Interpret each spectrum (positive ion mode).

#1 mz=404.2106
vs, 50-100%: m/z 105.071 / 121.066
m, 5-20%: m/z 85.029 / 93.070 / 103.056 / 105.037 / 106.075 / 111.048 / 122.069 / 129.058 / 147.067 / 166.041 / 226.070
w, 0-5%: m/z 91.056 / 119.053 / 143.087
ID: Likely formula C22H26O6 ([M+NH4]+, ion C22H30NO6+). RT 319 s.
Ranked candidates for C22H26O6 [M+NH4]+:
  Cc1ccc(C2OC3COC(c4ccc(C)cc4)OC3C(C(O)CO)O2)cc1 (47%)
  Cc1ccc(C2OCC(C(O)C(O)C3COC(c4ccc(C)cc4)O3)O2)cc1 (9%)
  Cc1ccccc1C1OC2COC(c3ccccc3C)OC2C(C(O)CO)O1 (4%)
  Cc1ccc(C2OCC(C3OC(c4ccc(C)cc4)OC3C(O)CO)O2)cc1 (3%)
  none of these (37%)
Peak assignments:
  85.029 = C4H5O2+
  93.070 = C7H9+
  103.056 = C8H7+
  105.071 = C8H9+
  121.066 = C8H9O+
  143.087 = C11H11+
  147.067 = C6H11O4+
  226.070 = C10H12NO5+ (loss of C12H18O)

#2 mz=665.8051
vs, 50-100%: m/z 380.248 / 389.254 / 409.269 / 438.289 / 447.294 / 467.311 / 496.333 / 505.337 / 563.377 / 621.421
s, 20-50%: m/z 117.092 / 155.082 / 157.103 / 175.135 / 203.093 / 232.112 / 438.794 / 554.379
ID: No confident match or formula. RT 665 s.

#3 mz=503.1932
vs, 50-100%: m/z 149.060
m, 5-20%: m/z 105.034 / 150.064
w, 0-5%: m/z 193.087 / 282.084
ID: Likely formula C26H30O10 ([M+H]+, ion C26H31O10+). Likely class: Benzene and substituted derivatives. RT 370 s.
Ranked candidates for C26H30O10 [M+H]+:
  O=C(CCC(=O)OCCOCCOC(=O)c1ccccc1)OCCOCCOC(=O)c1ccccc1 (in silico) (22%)
  none of these (78%)
Peak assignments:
  105.034 = C7H5O+
  149.060 = C9H9O2+
  193.087 = C11H13O3+

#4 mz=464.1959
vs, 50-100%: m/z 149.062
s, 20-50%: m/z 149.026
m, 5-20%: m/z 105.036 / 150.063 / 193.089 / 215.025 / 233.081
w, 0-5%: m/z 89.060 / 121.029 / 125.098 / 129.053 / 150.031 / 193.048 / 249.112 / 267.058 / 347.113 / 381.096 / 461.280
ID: The ion is C23H30NO9+. Likely class: Benzene and substituted derivatives. RT 308 s.
Peak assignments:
  149.062 = C9H9O2+
  233.081 = C13H13O4+

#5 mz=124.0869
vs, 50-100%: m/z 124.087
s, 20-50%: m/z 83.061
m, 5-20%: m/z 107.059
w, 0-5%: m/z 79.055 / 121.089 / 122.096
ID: The ion is C6H10N3+. RT 730 s.
Peak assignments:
  83.061 = C4H7N2+ (loss of C2H3N)
  124.087 = C6H10N3+ (precursor)

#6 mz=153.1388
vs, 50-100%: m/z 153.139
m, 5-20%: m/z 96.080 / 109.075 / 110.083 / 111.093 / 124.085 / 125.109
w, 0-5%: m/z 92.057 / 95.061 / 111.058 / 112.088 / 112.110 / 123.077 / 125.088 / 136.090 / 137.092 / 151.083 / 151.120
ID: The ion is C9H17N2+. RT 731 s.
Peak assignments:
  95.061 = C5H7N2+ (loss of C4H10)
  96.080 = C6H10N+ (loss of C3H7N)
  109.075 = C6H9N2+ (loss of C3H8)
  111.093 = C6H11N2+ (loss of C3H6)
  112.110 = C7H14N+ (loss of C2H3N)
  125.109 = C7H13N2+ (loss of C2H4)
  153.139 = C9H17N2+ (precursor)

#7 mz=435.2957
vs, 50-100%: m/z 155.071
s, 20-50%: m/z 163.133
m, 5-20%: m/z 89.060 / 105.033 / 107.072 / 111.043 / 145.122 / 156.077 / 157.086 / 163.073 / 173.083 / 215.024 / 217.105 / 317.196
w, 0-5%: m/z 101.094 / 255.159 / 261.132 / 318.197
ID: Formula C22H42O8, ion [M+H]+. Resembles Bis[2-(2-butoxyethoxy)ethyl] hexandioate (O(CCCC)CCOCCOC(=O)CCCCC(=O)OCCOCCOCCCC) but not peak for peak; possibly an isomer. RT 399 s.
Peak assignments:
  89.060 = C4H9O2+
  107.072 = C4H11O3+
  111.043 = C6H7O2+
  145.122 = C8H17O2+
  155.071 = C8H11O3+
  157.086 = C8H13O3+
  163.133 = C8H19O3+
  173.083 = C8H13O4+
  261.132 = C12H21O6+ (loss of C10H22O2)
  317.196 = C16H29O6+ (loss of C6H14O2)

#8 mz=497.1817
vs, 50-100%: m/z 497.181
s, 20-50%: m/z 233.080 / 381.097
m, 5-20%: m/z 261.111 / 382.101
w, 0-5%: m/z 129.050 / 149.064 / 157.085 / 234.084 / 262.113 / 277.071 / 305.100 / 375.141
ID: Likely formula C25H30O9 ([M+Na]+, ion C25H30NaO9+). Likely class: Benzene and substituted derivatives. RT 339 s.
Peak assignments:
  381.097 = C19H18NaO7+ (loss of C6H12O2)
  497.181 = C25H30NaO9+ (precursor)

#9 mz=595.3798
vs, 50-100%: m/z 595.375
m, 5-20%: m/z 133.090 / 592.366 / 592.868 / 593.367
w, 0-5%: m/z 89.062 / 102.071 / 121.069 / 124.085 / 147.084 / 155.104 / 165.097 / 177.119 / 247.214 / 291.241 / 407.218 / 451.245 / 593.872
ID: Unassigned. RT 420 s.

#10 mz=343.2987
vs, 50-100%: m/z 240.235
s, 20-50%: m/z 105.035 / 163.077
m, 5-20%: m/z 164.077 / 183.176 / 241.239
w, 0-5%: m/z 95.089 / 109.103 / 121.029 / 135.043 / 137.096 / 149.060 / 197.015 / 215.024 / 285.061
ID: The ion is C19H39N2O3+. Likely class: Carboxylic acids and derivatives. RT 310 s.
Peak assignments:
  105.035 = C7H5O+
  109.103 = C8H13+
  149.060 = C9H9O2+ (loss of C10H30N2O)
  163.077 = C10H11O2+ (loss of C9H28N2O)
  183.176 = C12H23O+ (loss of C7H16N2O2)
  240.235 = C15H30NO+ (loss of C4H9NO2)

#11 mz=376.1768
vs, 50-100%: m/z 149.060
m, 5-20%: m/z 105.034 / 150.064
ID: Triethylene glycol dibenzoate, O=C(OCCOCCOCCOC(=O)c1ccccc1)c1ccccc1; C20H22O6, [M+NH4]+. No standard was run. Likely class: Benzene and substituted derivatives. RT 363 s.
Ranked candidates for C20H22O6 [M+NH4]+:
  Triethylene glycol dibenzoate, O=C(OCCOCCOCCOC(=O)c1ccccc1)c1ccccc1 (97%)
  none of these (3%)
Peak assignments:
  105.034 = C7H5O+ benzoyl
  149.060 = C9H9O2+ (piece *CCOC(=O)c1ccccc1)

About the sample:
Organism or sample type: Homo sapiens
Acquired on: maXis
Preparation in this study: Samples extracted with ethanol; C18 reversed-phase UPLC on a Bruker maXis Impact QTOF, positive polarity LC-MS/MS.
Sample: material: skin swab; clinical group: healthy late preterm infant; method: C18 RP-UPLC maXis Impact positive mode
Keywords: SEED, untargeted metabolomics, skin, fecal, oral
